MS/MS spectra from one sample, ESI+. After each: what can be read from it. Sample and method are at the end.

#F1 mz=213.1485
55.055 257 C4H7+
57.034 55 C3H5O+
57.070 82 C4H9+
67.055 367 C5H7+
69.070 501 C5H9+
71.049 74 C4H7O+
71.086 73 C5H11+
79.054 195 C6H7+
81.070 999 C6H9+
83.086 678 C6H11+
84.089 45
85.065 59 C5H9O+
88.076 540
88.953 90
91.054 75 C7H7+
93.070 919 C7H9+
95.085 345 C7H11+
97.065 334 C6H9O+
97.101 186 C7H13+
105.070 51 C8H9+
107.086 567 C8H11+
109.102 197 C8H13+
111.081 108 C7H11O+
111.116 47 C8H15+
121.101 385 C9H13+ loss of C3H8O3
123.117 179 C9H15+ loss of C3H6O3
131.085 82 C10H11+ loss of C2H10O3
133.101 217 C10H13+ loss of C2H8O3
135.117 194 C10H15+ loss of C2H6O3
149.133 848 C11H17+ loss of CH2O2 + H2O
159.117 185 C12H15+ loss of 3 H2O
167.143 233 C11H19O+ loss of CH2O2
177.127 89 C12H17O+ loss of 2 H2O
177.163 61
195.139 50 C12H19O2+ loss of H2O
Interpretation: Composition C12H21O3+; not identified further. Retention 264 s.

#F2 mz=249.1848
50.901 38
67.055 124 C5H7+
69.070 72 C5H9+
79.054 118 C6H7+
81.070 302 C6H9+
83.086 125 C6H11+
91.054 85 C7H7+
93.070 457 C7H9+
95.086 232 C7H11+
97.992 41
99.081 48 C6H11O+
100.139 47
105.070 62 C8H9+
107.086 501 C8H11+
109.102 92 C8H13+
119.086 114 C9H11+
121.101 990 C9H13+
123.080 51 C8H11O+
131.086 76 C10H11+
133.101 79 C10H13+
135.117 261 C10H15+
135.137 58
137.097 76 C9H13O+
147.118 85 C11H15+
149.096 107 C10H13O+
151.113 64 C10H15O+ loss of C6H10O
157.102 69
203.059 64
213.164 102 C16H21+ loss of 2 H2O
231.174 110 C16H23O+ loss of H2O
249.185 999 precursor
Interpretation: Composition C16H25O2+; not identified further. Retention 266 s.

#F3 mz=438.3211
81.070 136 C6H9+
93.070 38
95.085 113 C7H11+
101.059 34
105.070 60 C8H9+
107.086 85 C8H11+
109.101 86 C8H13+
119.085 67 C9H11+
121.101 99 C9H13+
133.101 76 C10H13+
135.117 118 C10H15+
145.101 83 C11H13+
147.117 122 C11H15+
149.133 59 C11H17+
159.117 257 C12H15+
161.132 150 C12H17+
173.132 114 C13H17+
175.149 58 C13H19+
181.122 37
187.148 49 C14H19+
195.138 45 C12H19O2+
199.149 77 C15H19+
201.164 52 C15H21+
213.164 80 C16H21+
215.180 39
227.180 37
313.216 36
319.243 71 C24H31+
337.253 169 C24H33O+
339.231 56 C23H31O2+ loss of C2H13NO3
343.263 36
353.249 34
355.264 999 C24H35O2+ loss of CH9NO3
356.267 174
373.274 366 C24H37O3+ loss of CH7NO2
374.278 54
Interpretation: Tentative composition C25H44NO5+. Retention 268 s.

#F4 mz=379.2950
67.055 90 C5H7+
69.070 29 C5H9+
70.065 33 C4H8N+
72.081 477 C4H10N+
81.070 117 C6H9+
84.081 20 C5H10N+
93.070 85 C7H9+
95.086 154 C7H11+
97.065 31 C6H9O+
98.060 21 C5H8NO+
107.086 32 C8H11+
109.065 20 C7H9O+
109.101 90 C8H13+
113.060 31 C6H9O2+
114.066 34
119.086 34 C9H11+
121.101 30 C9H13+
123.117 28 C9H15+
125.096 21 C8H13O+
133.101 24 C10H13+
135.081 25 C9H11O+
135.116 21 C10H15+
147.081 19 C10H11O+
147.117 32 C11H15+
151.074 21
154.087 30 C8H12NO2+
171.116 22
194.118 21 C11H16NO2+
245.191 32 C17H25O+
255.174 24
344.258 149 C22H34NO2+ loss of H2O + NH3
360.215 83
361.234 62
361.285 218 C22H37N2O2+ loss of H2O
362.269 157 C22H36NO3+ loss of NH3
379.296 999 precursor
Interpretation: Ion C22H39N2O3+, likely [M+H]+ of C22H38N2O3; structure open. Retention 269 s.

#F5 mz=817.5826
81.070 55 C6H9+
95.086 41 C7H11+
101.060 27
105.070 26
107.086 37
109.101 37
119.086 34
121.101 48 C9H13+
133.101 42 C10H13+
135.117 43 C10H15+
145.101 55 C11H13+
147.117 79 C11H15+
149.133 41 C11H17+
159.117 155 C12H15+
161.133 94 C12H17+
173.133 63 C13H17+
175.148 33
181.122 28
185.133 32
193.123 29
195.138 26
199.148 46 C15H19+
207.138 31
213.164 55 C16H21+
227.179 28
241.195 28
247.169 36
255.211 24
313.216 27
319.242 59 C24H31+
337.253 152 C24H33O+
343.263 24
355.264 999 C24H35O2+
356.267 119
373.274 502 C24H37O3+
374.278 59
Interpretation: Composition C48H81O10+; not identified further. Retention 270 s.
Candidates for C24H40O5 [2M+H]+, with the chance of each: Muricholic acid, CC(CCC(=O)O)C1CCC2C3C(O)C(O)C4CC(O)CCC4(C)C3CCC12C (0.30) | not listed (0.70)

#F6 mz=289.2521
55.055 36
57.070 31
67.055 45 C5H7+
69.070 118 C5H9+
81.070 224 C6H9+
83.086 89 C6H11+
91.055 76 C7H7+
93.070 999 C7H9+
95.049 102 C6H7O+
95.086 201 C7H11+
97.101 88 C7H13+
105.070 77 C8H9+
107.086 114 C8H11+
109.101 134 C8H13+
111.080 30
111.117 34
119.086 96 C9H11+
121.101 152 C9H13+
123.117 67 C9H15+
133.101 91 C10H13+
135.117 100 C10H15+
145.101 30
147.117 93 C11H15+
149.133 73 C11H17+
151.112 33
159.117 48 C12H15+
161.133 73 C12H17+
163.148 44 C12H19+
175.149 45 C13H19+
195.175 51 C13H23O+ loss of C7H10
215.181 31
217.196 61 C16H25+ loss of C4H8O
235.205 40
253.216 34
271.242 67 C20H31+ loss of H2O
289.252 113 precursor
Interpretation: Composition C20H33O+; not identified further. Class: Prenol lipids. Retention 271 s.

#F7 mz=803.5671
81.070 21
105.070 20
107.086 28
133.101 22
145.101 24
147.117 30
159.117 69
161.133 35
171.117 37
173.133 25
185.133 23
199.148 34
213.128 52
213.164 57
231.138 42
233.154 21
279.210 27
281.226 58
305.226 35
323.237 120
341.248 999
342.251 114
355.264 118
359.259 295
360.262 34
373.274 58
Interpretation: No confident match or formula. Retention 273 s.

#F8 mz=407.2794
67.055 125
81.070 264 C6H9+
93.070 237 C7H9+
95.086 309 C7H11+
101.060 85
105.070 180 C8H9+
107.086 126 C8H11+
109.101 177 C8H13+
119.086 163 C9H11+
121.102 164 C9H13+
131.085 104 C10H11+
133.102 160 C10H13+
137.046 271
145.101 211 C11H13+
147.117 159 C11H15+
157.101 81 C12H13+
159.117 236 C12H15+
161.133 165 C12H17+
171.118 77 C13H15+
173.133 81 C13H17+
197.133 171 C15H17+
199.148 151 C15H19+
209.133 78
211.149 73 C16H19+
213.165 229 C16H21+
227.181 133
307.242 145 C23H31+
325.254 75 C23H33O+ loss of CH6O4
335.237 273 C24H31O+ loss of H8O4
337.253 76
353.248 999 C24H33O2+ loss of 3 H2O
354.251 75
355.264 775
371.259 788 C24H35O3+ loss of 2 H2O
373.273 170
389.268 193 C24H37O4+ loss of H2O
Interpretation: C24H38O5, [M+H]+: 3-alpha-7-beta-12-keto or an isomer (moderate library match). CC(CCC(=O)O)C1CCC2C3C(O)CC4CC(O)CCC4(C)C3CC(=O)C12C Could also be CC(CCC(=O)O)C1CCC2C3C(=O)C(O)C4CC(O)CCC4(C)C3CCC12C. Retention 273 s.

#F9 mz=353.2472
81.070 53 C6H9+
83.086 96 C6H11+
95.086 113 C7H11+
121.101 56 C9H13+
123.080 57 C8H11O+
143.086 199 C11H11+
145.101 136 C11H13+
147.117 62 C11H15+
157.101 111 C12H13+
159.117 52 C12H15+
169.101 76 C13H13+
171.117 71 C13H15+
183.117 99 C14H15+
185.133 79 C14H17+
197.133 114 C15H17+
199.148 95 C15H19+
209.133 137 C16H17+
211.148 67 C16H19+
225.164 173 C17H21+
227.143 107 C16H19O+
235.148 421 C18H19+
236.152 52
243.138 287 C16H19O2+
245.154 180 C16H21O2+
249.164 52 C19H21+
253.159 348 C18H21O+
261.163 49
271.169 461 C18H23O2+ loss of C6H10
285.184 135 C19H25O2+ loss of C5H8
297.184 190 C20H25O2+ loss of C4H8
307.241 238 C23H31+ loss of CH2O2
311.200 62 C21H27O2+ loss of C3H6
317.226 229 C24H29+ loss of 2 H2O
335.237 375 C24H31O+ loss of H2O
336.240 59
353.248 999 precursor
Interpretation: Composition C24H33O2+; not identified further. Class: Steroids and steroid derivatives. Retention 276 s.

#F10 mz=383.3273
55.055 38
67.055 118 C5H7+
69.071 31
70.066 204 C4H8N+
72.081 563 C4H10N+
79.054 28
81.070 99 C6H9+
83.085 29
84.081 28
85.065 30
89.107 27
91.054 30
93.070 54 C7H9+
95.086 94 C7H11+
98.060 32
99.081 28
105.070 37
107.085 46 C8H11+
109.101 59 C8H13+
119.086 55 C9H11+
121.101 52 C9H13+
133.102 36
145.102 27
147.117 33
149.133 37
169.059 24
231.211 31
274.217 36
320.223 156
321.276 58
348.291 585 C22H38NO2+ loss of H2O + NH3
348.331 48
349.290 44
365.316 999 C22H41N2O2+ loss of H2O
366.319 46
383.328 51 precursor
Interpretation: Ion C22H43N2O3+, likely [M+H]+ of C22H42N2O3; structure open. Retention 278 s.

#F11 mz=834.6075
86.097 22
159.117 40 C12H15+
337.252 66 C24H33O+
353.248 65 C24H33O2+
354.252 53
355.263 999 C24H35O2+
356.268 166
371.260 38
373.274 699 C24H37O3+
374.277 109
389.268 46 C24H37O4+
390.274 47
391.283 96 C24H39O4+
426.321 135 C24H44NO5+
427.245 145
429.260 249
Interpretation: Composition C48H84NO10+; not identified further. Retention 282 s.

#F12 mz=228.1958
55.055 182 C4H7+
55.935 25
57.071 31
67.055 277 C5H7+
69.070 191 C5H9+
71.049 38
79.055 49 C6H7+
81.070 351 C6H9+
83.086 344 C6H11+
91.055 41 C7H7+
93.070 76 C7H9+
95.086 999 C7H11+
97.101 275 C7H13+
99.081 31
105.070 34
107.085 53 C8H11+
109.101 640 C8H13+
111.081 55 C7H11O+
111.116 45 C8H15+
119.086 144 C9H11+
123.117 72 C9H15+
128.951 125
133.101 197 C10H13+ loss of C3H13NO2
135.117 54 C10H15+ loss of C3H11NO2
137.096 69
140.854 35
146.962 33
147.117 75 C11H15+ loss of C2H11NO2
149.134 33
151.148 47 C11H19+ loss of C2H7NO2
163.941 201
175.148 564 C13H19+ loss of 2 H2O + NH3
181.951 137
193.159 188 C13H21O+ loss of H2O + NH3
211.170 45 C13H23O2+ loss of NH3
228.197 56 precursor
Interpretation: Composition C13H26NO2+; not identified further. Retention 282 s.

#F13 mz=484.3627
75.026 185
77.022 41 C2H5O3+
81.070 133 C6H9+
84.081 52
95.086 194 C7H11+
101.060 137 C5H9O2+
105.070 103 C8H9+
107.086 107 C8H11+
109.065 46 C7H9O+
109.101 91 C8H13+
113.096 326 C7H13O+
119.086 55 C9H11+
121.101 107 C9H13+
129.055 39
133.101 43 C10H13+
135.117 43 C10H15+
145.101 54 C11H13+
147.117 138 C11H15+
149.133 46 C11H17+
159.117 126 C12H15+
161.133 114 C12H17+
173.133 103 C13H17+
185.132 91 C14H17+
187.148 100 C14H19+
213.164 109 C16H21+
241.195 49 C18H25+
253.195 141 C19H25+
254.202 120 C19H26+•
255.211 518 C19H27+
257.227 89 C19H29+
367.301 48 C26H39O+
395.294 108 C27H39O2+ loss of H11NO4
413.305 999 C27H41O3+ loss of H9NO3
414.310 154
430.299 39
431.315 140 C27H43O4+ loss of 2 H2O + NH3
Interpretation: Composition C27H50NO6+; not identified further. Class: Steroids and steroid derivatives. Retention 283 s.

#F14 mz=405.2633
81.034 140 C5H5O+
81.070 221 C6H9+
93.070 289 C7H9+
95.049 174 C6H7O+
95.086 296 C7H11+
105.070 999 C8H9+
107.086 344 C8H11+
109.101 216 C8H13+
119.086 198 C9H11+
121.065 141 C8H9O+
121.101 235 C9H13+
131.086 145 C10H11+
133.101 253 C10H13+
135.117 263 C10H15+
137.096 128 C9H13O+
145.101 359 C11H13+
147.117 247 C11H15+
157.101 206 C12H13+
159.117 247 C12H15+
163.112 140 C11H15O+
171.117 160 C13H15+
173.132 155 C13H17+
175.111 172 C12H15O+
185.133 134 C14H17+
193.122 131 C12H17O2+
199.148 195 C15H19+
263.201 187 C17H27O2+
305.226 194 C23H29+
323.236 300 C23H31O+ loss of CH6O4
333.221 153 C24H29O+ loss of H8O4
341.248 662 C23H33O2+ loss of CH2O2 + H2O
351.233 455 C24H31O2+ loss of 3 H2O
359.259 276 C23H35O3+ loss of CH2O2
369.243 626 C24H33O3+ loss of 2 H2O
387.253 741 C24H35O4+ loss of H2O
405.263 157 precursor
Interpretation: Ion C24H37O5+, likely [M+H]+ of C24H36O5; structure open. Class: Steroids and steroid derivatives. Retention 288 s.
Candidates for C24H36O5 [M+H]+, with the chance of each: 6,7-diketolithocholic acid, CC(CCC(=O)O)C1CCC2C3C(=O)C(=O)C4CC(O)CCC4(C)C3CCC12C (0.05) | CC(CCC(=O)O)C1CCC2C3CCC4CC(O)C(=O)C(=O)C4(C)C3CCC12C (0.04) | 2beta,3beta-Dihydroxy-6-oxo-5alpha-chol-7-en-24-oic acid, CC(CCC(=O)O)C1CCC2C3=CC(=O)C4CC(O)C(O)CC4(C)C3CCC21C (0.04) | not listed (0.87)

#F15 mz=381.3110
69.070 130 C5H9+
70.065 47 C4H8N+
72.081 447 C4H10N+
81.070 46 C6H9+
83.086 44 C6H11+
95.086 31
119.086 28
131.086 35
135.080 35
145.102 32
149.097 29
151.075 138 C9H11O2+
163.076 148 C10H11O2+
165.091 42 C10H13O2+
175.112 42 C12H15O+
229.195 39
247.205 69 C17H27O+
257.190 56
275.200 131
292.227 263 C18H30NO2+ loss of C4H11NO
293.231 32
345.291 45 C22H37N2O+ loss of 2 H2O
346.274 473 C22H36NO2+ loss of H2O + NH3
347.279 70
363.301 999 C22H39N2O2+ loss of H2O
364.305 144
381.312 316 precursor
Interpretation: Composition C22H41N2O3+; not identified further. Retention 289 s.

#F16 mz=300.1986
55.055 129 C4H7+
57.070 36
67.055 150 C5H7+
69.070 243 C5H9+
79.054 289 C6H7+
81.070 312 C6H9+
83.049 42 C5H7O+
83.085 131 C6H11+
89.060 45
91.055 37
93.070 403 C7H9+
95.086 247 C7H11+
97.065 43 C6H9O+
97.101 43 C7H13+
105.070 44 C8H9+
107.086 345 C8H11+
109.101 57 C8H13+
119.086 56 C9H11+
121.065 69 C8H9O+
121.101 351 C9H13+
123.117 69 C9H15+
125.060 79 C7H9O2+
131.086 52 C10H11+
133.101 54 C10H13+
135.080 165 C9H11O+
135.117 80 C10H15+
139.075 168 C8H11O2+
145.101 66 C11H13+
153.091 45 C9H13O2+
159.117 54 C12H15+
161.133 143 C12H17+
163.148 999 C12H19+
177.164 56 C13H21+
187.149 139 C14H19+
205.158 155 C14H21O+ loss of C2H9NOS
283.173 442 C16H27O2S+ loss of NH3
Interpretation: Composition C16H30NO2S+; not identified further. Retention 291 s.

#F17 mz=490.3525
81.070 249 C6H9+
84.081 537
95.086 418 C7H11+
107.085 281 C8H11+
109.101 289 C8H13+
119.086 228 C9H11+
121.101 341 C9H13+
128.071 726
130.086 577
133.102 223 C10H13+
135.117 286 C10H15+
145.101 301 C11H13+
147.117 273 C11H15+
149.096 579 C10H13O+
149.133 352 C11H17+
159.117 255 C12H15+
161.132 362 C12H17+
173.132 367 C13H17+
175.148 330 C13H19+
183.186 179
185.132 203 C14H17+
187.148 391 C14H19+
191.143 253 C13H19O+
193.159 171 C13H21O+
199.149 215 C15H19+
201.164 275 C15H21+
217.159 244 C15H21O+
233.154 212 C15H21O2+
255.171 378
357.279 999 C24H37O2+
409.309 276 C28H41O2+ loss of CH7NO3
422.241 177
427.320 379 C28H43O3+ loss of CH5NO2
445.227 183
463.236 174
473.327 474 C29H45O5+ loss of NH3
Interpretation: Composition C29H48NO5+; not identified further. Retention 292 s.

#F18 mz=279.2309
55.055 49 C4H7+
67.055 740 C5H7+
69.070 105 C5H9+
79.054 76 C6H7+
81.029 50
81.070 999 C6H9+
83.086 115 C6H11+
88.094 49
91.054 53 C7H7+
93.070 101 C7H9+
95.086 947 C7H11+
97.101 63 C7H13+
105.070 72 C8H9+
107.085 83 C8H11+
109.101 576 C8H13+
116.887 47
119.086 60 C9H11+
121.101 191 C9H13+
123.117 299 C9H15+
133.101 84 C10H13+
135.117 85 C10H15+
137.060 43 C8H9O2+
147.117 94 C11H15+
149.096 67 C10H13O+
161.133 72 C12H17+
177.164 51 C13H21+
219.057 100
233.045 55
279.231 306 precursor
Interpretation: Composition C18H31O2+; not identified further. Class: Fatty Acyls. Retention 293 s.
